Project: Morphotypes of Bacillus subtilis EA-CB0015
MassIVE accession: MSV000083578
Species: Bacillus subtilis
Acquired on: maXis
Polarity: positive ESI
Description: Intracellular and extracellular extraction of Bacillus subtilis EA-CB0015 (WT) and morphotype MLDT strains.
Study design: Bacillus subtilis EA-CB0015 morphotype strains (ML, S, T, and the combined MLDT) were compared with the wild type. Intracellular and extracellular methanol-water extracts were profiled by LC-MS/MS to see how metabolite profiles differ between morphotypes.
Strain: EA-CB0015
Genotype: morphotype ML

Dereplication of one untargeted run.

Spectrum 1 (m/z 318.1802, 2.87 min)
- ++++ (>50%): 188.071 [C11H10NO2+ (loss of C6H14N2O)]
- +++ (15-50%): 146.063
- ++ (4-15%): 217.069	205.095	197.170	195.111	189.083	182.079	159.092 [C10H11N2+ (loss of C7H13NO3)]	156.081 [C11H10N+ (loss of C6H14N2O3)]	144.082 [C10H10N+ (loss of C7H14N2O3)]	132.086	131.051	120.080	117.012	112.074
- + (<4%): 291.024	241.045	201.050	174.086	141.099	129.107
Likely formula C17H23N3O3 ([M+H]+, ion C17H24N3O3+).

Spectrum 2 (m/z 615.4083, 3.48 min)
- ++++ (>50%): 272.160	213.160 [C11H21N2O2+]	185.166 [C10H21N2O+]
- +++ (15-50%): 403.252 [C13H35N6O8+]	385.237 [C19H33N2O6+]
- ++ (4-15%): 615.401	558.022	404.244 [C18H34N3O7+]	326.238 [C12H32N5O5+]	290.174	273.156 [C11H21N4O4+]	255.148	254.152 [C12H20N3O3+]	233.149 [C10H21N2O4+]	226.158	215.147	214.168 [C9H20N5O+]	213.128 [C15H17O+]	186.164	171.078 [C7H11N2O3+]	159.077 [C6H11N2O3+]	132.106
Likely formula C29H54N6O8 ([M+H]+, ion C29H55N6O8+).

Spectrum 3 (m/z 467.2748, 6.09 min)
- ++++ (>50%): 313.273 [C19H37O3+ (loss of C3H7O5P)]	155.013
- +++ (15-50%): 98.987
- ++ (4-15%): 314.276	239.236 [C16H31O+]	229.047 [C6H14O7P+]	109.106	95.093
- + (<4%): 257.240	137.132
Ion formula C22H44O8P+; adduct and structure open.

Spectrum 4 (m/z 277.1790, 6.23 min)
- ++++ (>50%): 235.169 [C15H23O2+ (loss of C2H2O)]
- +++ (15-50%): 221.119 [C13H17O3+ (loss of C4H8)]	179.107 [C11H15O2+ (loss of C6H10O)]
- ++ (4-15%): 277.178 [precursor]	236.173	219.141	217.161 [C15H21O+ (loss of C2H4O2)]	177.094	159.117 [C12H15+ (loss of C5H10O3)]	159.083	145.102 [C11H13+ (loss of C6H12O3)]	131.088
- + (<4%): 180.109	168.099	137.061
Ion formula C17H25O3+; adduct and structure open.
Candidates for C17H24O3 [M+H]+, with the chance of each: (3,6-ditert-butyl-2-formylphenyl) acetate, CC(=O)Oc1c(C(C)(C)C)ccc(C(C)(C)C)c1C=O: 9%; (2,6-ditert-butyl-4-formylphenyl) acetate, CC(=O)Oc1c(C(C)(C)C)cc(C=O)cc1C(C)(C)C: 4%; CC(=O)OC=C1C=C(C(C)(C)C)C(=O)C(C(C)(C)C)=C1: 3%; not listed: 84%

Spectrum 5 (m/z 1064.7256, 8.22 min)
- ++++ (>50%): 685.452	441.269
- +++ (15-50%): 1064.724 [precursor]	1060.689	723.529	686.459	624.452	606.450	554.347	511.375	493.365	398.292	380.277	360.210	342.202	328.184	326.243	245.187 [C12H25N2O3+]	229.119	227.174	201.122	199.178
Likely formula C55H97N7O13 ([M+H]+, ion C55H98N7O13+). Likely class: Peptidomimetics.
